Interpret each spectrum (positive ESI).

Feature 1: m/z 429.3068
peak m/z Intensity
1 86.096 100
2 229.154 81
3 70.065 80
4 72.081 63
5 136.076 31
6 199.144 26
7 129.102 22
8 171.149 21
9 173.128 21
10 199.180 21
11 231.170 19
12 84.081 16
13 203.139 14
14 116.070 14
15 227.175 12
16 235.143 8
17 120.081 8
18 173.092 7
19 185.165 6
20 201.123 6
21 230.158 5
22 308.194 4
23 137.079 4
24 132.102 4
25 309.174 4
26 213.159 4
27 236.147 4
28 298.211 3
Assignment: Likely formula C21H40N4O5 ([M+H]+, ion C21H41N4O5+). Confidence 0.93. RT 3.0 min.
Peaks:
  70.065 = C4H8N+
  72.081 = C4H10N+
  84.081 = C5H10N+
  86.096 = C5H12N+
  116.070 = C5H10NO2+
  120.081 = C8H10N+
  129.102 = C6H13N2O+
  132.102 = C6H14NO2+
  136.076 = C8H10NO+
  171.149 = C9H19N2O+
  173.092 = C7H13N2O3+
  173.128 = C8H17N2O2+
  185.165 = C10H21N2O+
  199.144 = C10H19N2O2+
  199.180 = C11H23N2O+
  201.123 = C9H17N2O3+
  203.139 = C9H19N2O3+
  227.175 = C12H23N2O2+
  229.154 = C11H21N2O3+
  231.170 = C11H23N2O3+
  235.143 = C13H19N2O2+

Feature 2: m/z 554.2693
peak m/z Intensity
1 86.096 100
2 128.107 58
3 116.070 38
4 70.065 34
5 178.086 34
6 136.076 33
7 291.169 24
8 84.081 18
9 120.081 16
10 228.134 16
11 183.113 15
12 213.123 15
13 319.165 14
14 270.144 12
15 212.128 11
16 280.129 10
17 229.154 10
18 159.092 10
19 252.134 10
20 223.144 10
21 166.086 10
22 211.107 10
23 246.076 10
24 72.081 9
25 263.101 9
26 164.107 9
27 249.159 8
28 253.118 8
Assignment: Likely formula C26H39N3O10 ([M+H]+, ion C26H40N3O10+). Class: Carboxylic acids and derivatives. Confidence 0.92. RT 3.1 min.
Peaks:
  70.065 = C4H8N+
  72.081 = C4H10N+
  84.081 = C5H10N+
  86.096 = C5H12N+
  116.070 = C5H10NO2+
  120.081 = C8H10N+
  128.107 = C7H14NO+
  136.076 = C8H10NO+
  159.092 = C10H11N2+
  164.107 = C10H14NO+
  166.086 = C9H12NO2+
  178.086 = C10H12NO2+
  183.113 = C9H15N2O2+
  211.107 = C10H15N2O3+
  212.128 = C11H18NO3+
  213.123 = C10H17N2O3+
  223.144 = C12H19N2O2+
  228.134 = C10H18N3O3+
  229.154 = C11H21N2O3+
  246.076 = C13H12NO4+
  249.159 = C14H21N2O2+
  252.134 = C12H18N3O3+
  253.118 = C12H17N2O4+
  263.101 = C13H15N2O4+
  270.144 = C12H20N3O4+
  280.129 = C13H18N3O4+
  291.169 = C16H23N2O3+
  319.165 = C17H23N2O4+

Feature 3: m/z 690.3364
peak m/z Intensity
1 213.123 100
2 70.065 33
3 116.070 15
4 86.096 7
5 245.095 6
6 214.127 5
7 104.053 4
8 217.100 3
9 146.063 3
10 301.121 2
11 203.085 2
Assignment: The ion is C30H52N5O11S+. Confidence 0.91. RT 2.9 min.
Peaks:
  70.065 = C4H8N+
  86.096 = C5H12N+
  116.070 = C5H10NO2+
  213.123 = C10H17N2O3+

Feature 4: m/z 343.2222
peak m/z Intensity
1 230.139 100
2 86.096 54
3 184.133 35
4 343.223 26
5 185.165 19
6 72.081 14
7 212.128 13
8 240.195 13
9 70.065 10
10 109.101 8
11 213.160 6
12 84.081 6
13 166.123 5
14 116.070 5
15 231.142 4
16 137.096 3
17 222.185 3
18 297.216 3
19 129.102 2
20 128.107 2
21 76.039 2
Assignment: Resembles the [M+H]+ spectrum of diprotin A (CCC(C)C(N)C(=O)N1CCCC1C(=O)NC(C(=O)O)C(C)CC, m/z 342.2387); the precursor differs by +O -HN. 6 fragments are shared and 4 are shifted. Likely C17H30N2O5, observed as [M+H]+. The formula is firmer than the structure. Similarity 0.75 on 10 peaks. RT 2.9 min.
Peaks:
  70.065 = C4H8N+
  72.081 = C4H10N+
  84.081 = C5H10N+
  86.096 = C5H12N+
  116.070 = C5H10NO2+
  129.102 = C6H13N2O+
  184.133 = C10H18NO2+
  212.128 = C11H18NO3+
  230.139 = C11H20NO4+
  343.223 = C17H31N2O5+ (precursor)

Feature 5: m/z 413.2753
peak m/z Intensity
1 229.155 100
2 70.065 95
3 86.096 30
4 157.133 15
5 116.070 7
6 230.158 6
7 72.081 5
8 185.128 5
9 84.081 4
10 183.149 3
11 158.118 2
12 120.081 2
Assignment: Likely formula C20H36N4O5 ([M+H]+, ion C20H37N4O5+). Class: Polypeptides. Confidence 1.00. RT 3.0 min.
Peaks:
  70.065 = C4H8N+
  72.081 = C4H10N+
  84.081 = C5H10N+
  86.096 = C5H12N+
  116.070 = C5H10NO2+
  157.133 = C8H17N2O+
  185.128 = C9H17N2O2+
  229.155 = C11H21N2O3+

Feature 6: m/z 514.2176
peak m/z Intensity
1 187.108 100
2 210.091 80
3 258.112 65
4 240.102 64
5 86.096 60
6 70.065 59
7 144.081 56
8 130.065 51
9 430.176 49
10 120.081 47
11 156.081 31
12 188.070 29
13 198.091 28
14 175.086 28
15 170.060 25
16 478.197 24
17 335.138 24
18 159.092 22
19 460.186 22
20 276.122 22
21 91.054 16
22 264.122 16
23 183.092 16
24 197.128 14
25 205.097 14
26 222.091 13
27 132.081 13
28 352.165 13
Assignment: Likely formula C26H31N3O8 ([M+H]+, ion C26H32N3O8+). Class: Carboxylic acids and derivatives. Confidence 0.98. RT 3.0 min.
Peaks:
  70.065 = C4H8N+
  86.096 = C5H12N+
  91.054 = C7H7+
  120.081 = C8H10N+
  130.065 = C9H8N+
  132.081 = C9H10N+
  144.081 = C10H10N+
  156.081 = C11H10N+
  159.092 = C10H11N2+
  170.060 = C11H8NO+
  175.086 = C10H11N2O+
  183.092 = C12H11N2+
  187.108 = C8H15N2O3+
  188.070 = C11H10NO2+
  197.128 = C10H17N2O2+
  198.091 = C13H12NO+
  205.097 = C11H13N2O2+
  210.091 = C14H12NO+
  222.091 = C15H12NO+
  240.102 = C15H14NO2+
  258.112 = C15H16NO3+
  264.122 = C14H18NO4+
  276.122 = C15H18NO4+
  335.138 = C20H19N2O3+
  352.165 = C20H22N3O3+
  430.176 = C25H24N3O4+
  460.186 = C26H26N3O5+
  478.197 = C26H28N3O6+

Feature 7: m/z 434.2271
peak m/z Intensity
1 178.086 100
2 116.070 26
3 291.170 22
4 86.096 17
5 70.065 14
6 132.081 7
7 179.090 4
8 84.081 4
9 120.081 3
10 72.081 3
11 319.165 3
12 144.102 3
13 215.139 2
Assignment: Likely formula C22H31N3O6 ([M+H]+, ion C22H32N3O6+). Class: Carboxylic acids and derivatives. Confidence 0.97. RT 2.9 min.
Peaks:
  70.065 = C4H8N+
  86.096 = C5H12N+
  116.070 = C5H10NO2+
  132.081 = C9H10N+
  178.086 = C10H12NO2+
  291.170 = C16H23N2O3+

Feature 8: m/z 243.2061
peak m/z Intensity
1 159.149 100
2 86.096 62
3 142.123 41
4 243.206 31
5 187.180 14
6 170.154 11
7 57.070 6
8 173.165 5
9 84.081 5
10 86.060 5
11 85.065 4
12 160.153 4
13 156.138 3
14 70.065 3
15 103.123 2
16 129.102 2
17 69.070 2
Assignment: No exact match. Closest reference: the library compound, CCC(=O)NCCCCCNC(C)=O ([M+H]+ 201.1598), shifted by +42.0470 (+C3H6). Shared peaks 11, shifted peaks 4. Formula C13H26N2O2, [M+H]+. The formula is firmer than the structure. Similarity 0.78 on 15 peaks. RT 3.0 min.
Peaks:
  69.070 = C5H9+
  70.065 = C4H8N+
  84.081 = C5H10N+
  86.060 = C4H8NO+
  86.096 = C5H12N+
  103.123 = C5H15N2+
  129.102 = C6H13N2O+
  142.123 = C8H16NO+
  156.138 = C9H18NO+
  159.149 = C8H19N2O+
  170.154 = C10H20NO+
  173.165 = C9H21N2O+
  187.180 = C10H23N2O+
  243.206 = C13H27N2O2+ (precursor)

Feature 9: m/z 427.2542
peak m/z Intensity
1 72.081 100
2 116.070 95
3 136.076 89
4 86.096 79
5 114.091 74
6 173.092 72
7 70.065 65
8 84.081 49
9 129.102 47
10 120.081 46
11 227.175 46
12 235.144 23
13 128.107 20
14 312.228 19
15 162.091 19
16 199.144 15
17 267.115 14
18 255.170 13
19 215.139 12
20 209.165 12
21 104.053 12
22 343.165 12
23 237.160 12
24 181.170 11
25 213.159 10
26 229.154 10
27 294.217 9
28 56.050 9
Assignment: Likely formula C20H34N4O6 ([M+H]+, ion C20H35N4O6+). Class: Polypeptides. Confidence 0.97. RT 2.9 min.
Peaks:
  56.050 = C3H6N+
  70.065 = C4H8N+
  72.081 = C4H10N+
  84.081 = C5H10N+
  86.096 = C5H12N+
  114.091 = C6H12NO+
  116.070 = C5H10NO2+
  120.081 = C8H10N+
  128.107 = C7H14NO+
  129.102 = C6H13N2O+
  136.076 = C8H10NO+
  162.091 = C10H12NO+
  173.092 = C7H13N2O3+
  181.170 = C11H21N2+
  199.144 = C10H19N2O2+
  209.165 = C12H21N2O+
  213.159 = C11H21N2O2+
  215.139 = C10H19N2O3+
  227.175 = C12H23N2O2+
  229.154 = C11H21N2O3+
  235.144 = C13H19N2O2+
  237.160 = C13H21N2O2+
  255.170 = C13H23N2O3+
  294.217 = C16H28N3O2+
  312.228 = C16H30N3O3+

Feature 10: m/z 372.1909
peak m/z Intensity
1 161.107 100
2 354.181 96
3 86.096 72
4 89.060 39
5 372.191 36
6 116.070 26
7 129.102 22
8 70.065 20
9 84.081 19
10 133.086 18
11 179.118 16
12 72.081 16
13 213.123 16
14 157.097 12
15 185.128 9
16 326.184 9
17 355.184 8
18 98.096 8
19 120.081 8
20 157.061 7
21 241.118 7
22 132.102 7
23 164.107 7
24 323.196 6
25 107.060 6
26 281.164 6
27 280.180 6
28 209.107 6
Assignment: Likely formula C20H25N3O4 ([M+H]+, ion C20H26N3O4+). Confidence 0.77. RT 3.0 min.
Peaks:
  70.065 = C4H8N+
  72.081 = C4H10N+
  84.081 = C5H10N+
  86.096 = C5H12N+
  98.096 = C6H12N+
  107.060 = C6H7N2+
  116.070 = C5H10NO2+
  120.081 = C8H10N+
  129.102 = C6H13N2O+
  132.102 = C6H14NO2+
  157.061 = C6H9N2O3+
  157.097 = C7H13N2O2+
  161.107 = C10H13N2+
  164.107 = C10H14NO+
  179.118 = C10H15N2O+
  185.128 = C9H17N2O2+
  209.107 = C14H13N2+
  213.123 = C10H17N2O3+
  241.118 = C11H17N2O4+
  280.180 = C18H22N3+
  281.164 = C18H21N2O+
  354.181 = C20H24N3O3+
  372.191 = C20H26N3O4+ (precursor)

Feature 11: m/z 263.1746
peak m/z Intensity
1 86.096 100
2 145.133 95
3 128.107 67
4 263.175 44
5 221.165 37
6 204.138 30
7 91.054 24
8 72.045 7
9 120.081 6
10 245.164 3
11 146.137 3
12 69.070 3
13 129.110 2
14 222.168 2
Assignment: The ion is C15H23N2O2+. Class: Benzene and substituted derivatives. Confidence 1.00. RT 3.1 min.
Peaks:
  72.045 = C3H6NO+
  86.096 = C5H12N+
  91.054 = C7H7+
  120.081 = C8H10N+
  128.107 = C7H14NO+
  145.133 = C7H17N2O+
  204.138 = C13H18NO+
  221.165 = C13H21N2O+
  263.175 = C15H23N2O2+ (precursor)

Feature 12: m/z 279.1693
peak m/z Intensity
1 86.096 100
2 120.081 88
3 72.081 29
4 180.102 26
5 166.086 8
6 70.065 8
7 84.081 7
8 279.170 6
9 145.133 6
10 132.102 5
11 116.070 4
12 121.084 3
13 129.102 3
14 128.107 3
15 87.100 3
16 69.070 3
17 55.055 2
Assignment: Tentative: H-Leu-Phe-OH (C15H22N2O3, [M+H]+), CC(C)CC(N)C(=O)NC(Cc1ccccc1)C(=O)O, or a close isomer. Class: Organic acids and derivatives / Carboxylic acids and derivatives. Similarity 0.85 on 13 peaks. RT 2.9 min.
Peaks:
  55.055 = C4H7+
  69.070 = C5H9+
  70.065 = C4H8N+
  72.081 = C4H10N+
  84.081 = C5H10N+
  86.096 = C5H12N+
  116.070 = C5H10NO2+
  120.081 = C8H10N+
  129.102 = C6H13N2O+
  132.102 = C6H14NO2+
  166.086 = C9H12NO2+
  279.170 = C15H23N2O3+ (precursor)

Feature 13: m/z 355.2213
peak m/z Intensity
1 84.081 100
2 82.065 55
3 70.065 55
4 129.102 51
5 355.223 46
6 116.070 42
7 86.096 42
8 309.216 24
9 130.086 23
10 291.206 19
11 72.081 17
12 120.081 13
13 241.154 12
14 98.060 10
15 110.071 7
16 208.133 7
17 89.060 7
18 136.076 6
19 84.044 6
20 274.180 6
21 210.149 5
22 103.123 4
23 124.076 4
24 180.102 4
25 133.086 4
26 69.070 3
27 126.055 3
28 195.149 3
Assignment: Likely formula C18H30N2O5 ([M+H]+, ion C18H31N2O5+). Confidence 0.76. RT 2.8 min.
Peaks:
  70.065 = C4H8N+
  72.081 = C4H10N+
  82.065 = C5H8N+
  84.044 = C4H6NO+
  84.081 = C5H10N+
  86.096 = C5H12N+
  98.060 = C5H8NO+
  103.123 = C5H15N2+
  116.070 = C5H10NO2+
  120.081 = C8H10N+
  124.076 = C7H10NO+
  129.102 = C6H13N2O+
  130.086 = C6H12NO2+
  136.076 = C8H10NO+
  208.133 = C12H18NO2+
  210.149 = C12H20NO2+
  241.154 = C12H21N2O3+
  274.180 = C17H24NO2+
  291.206 = C17H27N2O2+
  309.216 = C17H29N2O3+
  355.223 = C18H31N2O5+ (precursor)

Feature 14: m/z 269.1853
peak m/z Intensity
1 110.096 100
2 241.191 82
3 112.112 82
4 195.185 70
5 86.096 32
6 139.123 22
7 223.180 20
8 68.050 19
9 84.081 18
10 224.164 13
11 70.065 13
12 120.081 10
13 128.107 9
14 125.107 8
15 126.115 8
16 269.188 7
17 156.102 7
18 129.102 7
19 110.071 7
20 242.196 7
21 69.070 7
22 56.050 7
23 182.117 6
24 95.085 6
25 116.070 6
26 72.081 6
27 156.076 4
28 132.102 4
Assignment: The ion is C14H25N2O3+. Class: Carboxylic acids and derivatives. Confidence 0.98. RT 2.9 min.
Peaks:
  56.050 = C3H6N+
  68.050 = C4H6N+
  69.070 = C5H9+
  70.065 = C4H8N+
  72.081 = C4H10N+
  84.081 = C5H10N+
  86.096 = C5H12N+
  95.085 = C7H11+
  110.096 = C7H12N+
  112.112 = C7H14N+
  116.070 = C5H10NO2+
  120.081 = C8H10N+
  125.107 = C7H13N2+
  128.107 = C7H14NO+
  129.102 = C6H13N2O+
  139.123 = C8H15N2+
  156.102 = C8H14NO2+
  182.117 = C10H16NO2+
  195.185 = C12H23N2+
  223.180 = C13H23N2O+
  224.164 = C13H22NO2+
  241.191 = C13H25N2O2+
  269.188 = C14H25N2O3+ (precursor)

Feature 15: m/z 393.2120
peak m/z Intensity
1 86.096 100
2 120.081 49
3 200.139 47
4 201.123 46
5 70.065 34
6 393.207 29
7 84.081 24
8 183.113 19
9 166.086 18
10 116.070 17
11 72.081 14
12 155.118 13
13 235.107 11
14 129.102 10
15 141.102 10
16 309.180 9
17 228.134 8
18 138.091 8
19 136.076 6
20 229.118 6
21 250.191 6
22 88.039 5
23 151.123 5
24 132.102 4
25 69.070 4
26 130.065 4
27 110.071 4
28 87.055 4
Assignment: Likely formula C19H28N4O5 ([M+H]+, ion C19H29N4O5+). Class: Polypeptides. Confidence 0.95. RT 3.0 min.
Peaks:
  70.065 = C4H8N+
  72.081 = C4H10N+
  84.081 = C5H10N+
  86.096 = C5H12N+
  88.039 = C3H6NO2+
  116.070 = C5H10NO2+
  120.081 = C8H10N+
  129.102 = C6H13N2O+
  132.102 = C6H14NO2+
  136.076 = C8H10NO+
  138.091 = C8H12NO+
  141.102 = C7H13N2O+
  151.123 = C9H15N2+
  155.118 = C8H15N2O+
  166.086 = C9H12NO2+
  183.113 = C9H15N2O2+
  200.139 = C9H18N3O2+
  201.123 = C9H17N2O3+
  228.134 = C10H18N3O3+
  229.118 = C10H17N2O4+
  235.107 = C12H15N2O3+
  250.191 = C14H24N3O+
  309.180 = C16H25N2O4+

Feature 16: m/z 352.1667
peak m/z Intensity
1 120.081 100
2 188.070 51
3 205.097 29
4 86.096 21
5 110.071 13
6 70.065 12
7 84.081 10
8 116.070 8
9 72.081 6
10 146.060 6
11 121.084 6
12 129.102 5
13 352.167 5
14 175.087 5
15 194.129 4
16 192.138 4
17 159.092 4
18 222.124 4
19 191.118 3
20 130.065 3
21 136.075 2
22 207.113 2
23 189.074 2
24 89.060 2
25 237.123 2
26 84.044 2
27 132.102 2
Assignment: Level 2: H-phe-trp-oh | C20H21N3O3 | [M+H]+ | NC(Cc1ccccc1)C(=O)NC(Cc1c[nH]c2ccccc12)C(=O)O Stereochemistry is not determined. Belongs to Carboxylic acids and derivatives. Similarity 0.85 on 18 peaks. RT 3.1 min.
Peaks:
  70.065 = C4H8N+
  72.081 = C4H10N+
  84.044 = C4H6NO+
  84.081 = C5H10N+
  86.096 = C5H12N+
  110.071 = C5H8N3+
  116.070 = C5H10NO2+
  120.081 = C8H10N+ phenylalanine immonium
  129.102 = C6H13N2O+
  130.065 = C9H8N+ indolylmethyl (quinolinium)
  132.102 = C6H14NO2+
  146.060 = C9H8NO+
  159.092 = C10H11N2+ tryptophan immonium
  175.087 = C10H11N2O+
  188.070 = C11H10NO2+
  191.118 = C11H15N2O+
  205.097 = C11H13N2O2+
  352.167 = C20H22N3O3+ (precursor)

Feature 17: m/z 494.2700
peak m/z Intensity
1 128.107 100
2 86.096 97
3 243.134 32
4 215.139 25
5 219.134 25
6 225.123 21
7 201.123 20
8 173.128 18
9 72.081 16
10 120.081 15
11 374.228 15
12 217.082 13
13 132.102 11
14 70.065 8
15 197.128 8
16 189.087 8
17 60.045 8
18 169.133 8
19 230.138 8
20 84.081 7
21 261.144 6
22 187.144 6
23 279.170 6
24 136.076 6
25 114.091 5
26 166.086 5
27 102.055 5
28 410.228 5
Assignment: Likely formula C21H39N3O10 ([M+H]+, ion C21H40N3O10+). Confidence 0.98. RT 3.0 min.
Peaks:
  60.045 = C2H6NO+
  70.065 = C4H8N+
  72.081 = C4H10N+
  84.081 = C5H10N+
  86.096 = C5H12N+
  102.055 = C4H8NO2+
  114.091 = C6H12NO+
  120.081 = C8H10N+
  128.107 = C7H14NO+
  132.102 = C6H14NO2+
  136.076 = C8H10NO+
  166.086 = C9H12NO2+
  169.133 = C9H17N2O+
  173.128 = C8H17N2O2+
  187.144 = C9H19N2O2+
  189.087 = C7H13N2O4+
  197.128 = C10H17N2O2+
  201.123 = C9H17N2O3+
  215.139 = C10H19N2O3+
  217.082 = C8H13N2O5+
  219.134 = C9H19N2O4+
  225.123 = C11H17N2O3+
  230.138 = C11H20NO4+
  243.134 = C11H19N2O4+
  261.144 = C11H21N2O5+
  374.228 = C17H32N3O6+
  410.228 = C20H32N3O6+

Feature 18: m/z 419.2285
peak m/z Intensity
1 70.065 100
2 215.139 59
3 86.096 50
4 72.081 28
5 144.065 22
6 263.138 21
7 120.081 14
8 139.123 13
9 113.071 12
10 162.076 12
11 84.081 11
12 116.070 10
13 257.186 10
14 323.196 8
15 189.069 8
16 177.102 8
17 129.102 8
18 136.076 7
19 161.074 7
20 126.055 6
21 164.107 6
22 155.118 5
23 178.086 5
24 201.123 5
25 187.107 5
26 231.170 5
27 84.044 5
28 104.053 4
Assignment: Likely formula C21H30N4O5 ([M+H]+, ion C21H31N4O5+). Class: Polypeptides. Confidence 0.93. RT 2.9 min.
Peaks:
  70.065 = C4H8N+
  72.081 = C4H10N+
  84.044 = C4H6NO+
  84.081 = C5H10N+
  86.096 = C5H12N+
  113.071 = C5H9N2O+
  116.070 = C5H10NO2+
  120.081 = C8H10N+
  126.055 = C6H8NO2+
  129.102 = C6H13N2O+
  136.076 = C8H10NO+
  139.123 = C8H15N2+
  144.065 = C6H10NO3+
  155.118 = C8H15N2O+
  162.076 = C6H12NO4+
  164.107 = C10H14NO+
  177.102 = C10H13N2O+
  178.086 = C10H12NO2+
  187.107 = C8H15N2O3+
  189.069 = C15H9+
  201.123 = C9H17N2O3+
  215.139 = C10H19N2O3+
  231.170 = C11H23N2O3+
  257.186 = C13H25N2O3+
  263.138 = C14H19N2O3+
  323.196 = C17H27N2O4+
Candidates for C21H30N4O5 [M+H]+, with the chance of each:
  CC(C)C(NC(=O)C1CCCN1C(=O)C(Cc1ccccc1)NC(=O)CN)C(=O)O (in silico) 0.22
  other 0.78

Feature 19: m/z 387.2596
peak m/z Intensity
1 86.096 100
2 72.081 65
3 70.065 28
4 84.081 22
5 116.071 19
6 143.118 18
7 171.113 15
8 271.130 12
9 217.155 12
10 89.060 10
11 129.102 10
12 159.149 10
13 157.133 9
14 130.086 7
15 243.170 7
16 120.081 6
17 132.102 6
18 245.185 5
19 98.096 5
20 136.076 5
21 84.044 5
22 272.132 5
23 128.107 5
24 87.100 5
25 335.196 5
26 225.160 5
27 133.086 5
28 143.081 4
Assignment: Likely formula C18H34N4O5 ([M+H]+, ion C18H35N4O5+). Class: Polypeptides. Confidence 0.95. RT 2.8 min.
Peaks:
  70.065 = C4H8N+
  72.081 = C4H10N+
  84.044 = C4H6NO+
  84.081 = C5H10N+
  86.096 = C5H12N+
  98.096 = C6H12N+
  116.071 = C5H10NO2+
  120.081 = C8H10N+
  128.107 = C7H14NO+
  129.102 = C6H13N2O+
  130.086 = C6H12NO2+
  132.102 = C6H14NO2+
  136.076 = C8H10NO+
  143.081 = C6H11N2O2+
  143.118 = C7H15N2O+
  157.133 = C8H17N2O+
  159.149 = C8H19N2O+
  171.113 = C8H15N2O2+
  217.155 = C10H21N2O3+
  225.160 = C12H21N2O2+
  243.170 = C12H23N2O3+
  245.185 = C12H25N2O3+
  271.130 = C12H19N2O5+

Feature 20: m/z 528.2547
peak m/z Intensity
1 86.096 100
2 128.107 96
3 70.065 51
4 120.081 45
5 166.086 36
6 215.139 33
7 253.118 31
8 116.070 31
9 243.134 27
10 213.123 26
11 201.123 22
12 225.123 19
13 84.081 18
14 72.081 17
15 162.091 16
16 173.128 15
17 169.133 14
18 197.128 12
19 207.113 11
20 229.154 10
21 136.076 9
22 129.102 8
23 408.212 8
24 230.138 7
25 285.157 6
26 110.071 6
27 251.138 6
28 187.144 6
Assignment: Likely formula C24H37N3O10 ([M+H]+, ion C24H38N3O10+). Confidence 0.96. RT 3.1 min.
Peaks:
  70.065 = C4H8N+
  72.081 = C4H10N+
  84.081 = C5H10N+
  86.096 = C5H12N+
  110.071 = C5H8N3+
  116.070 = C5H10NO2+
  120.081 = C8H10N+
  128.107 = C7H14NO+
  129.102 = C6H13N2O+
  136.076 = C8H10NO+
  162.091 = C10H12NO+
  166.086 = C9H12NO2+
  169.133 = C9H17N2O+
  173.128 = C8H17N2O2+
  187.144 = C9H19N2O2+
  197.128 = C10H17N2O2+
  201.123 = C9H17N2O3+
  207.113 = C11H15N2O2+
  213.123 = C10H17N2O3+
  215.139 = C10H19N2O3+
  225.123 = C11H17N2O3+
  229.154 = C11H21N2O3+
  230.138 = C11H20NO4+
  243.134 = C11H19N2O4+
  251.138 = C13H19N2O3+
  253.118 = C12H17N2O4+
  408.212 = C20H30N3O6+

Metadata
Organism: Homo sapiens
Mass spectrometer: Q Exactive
Study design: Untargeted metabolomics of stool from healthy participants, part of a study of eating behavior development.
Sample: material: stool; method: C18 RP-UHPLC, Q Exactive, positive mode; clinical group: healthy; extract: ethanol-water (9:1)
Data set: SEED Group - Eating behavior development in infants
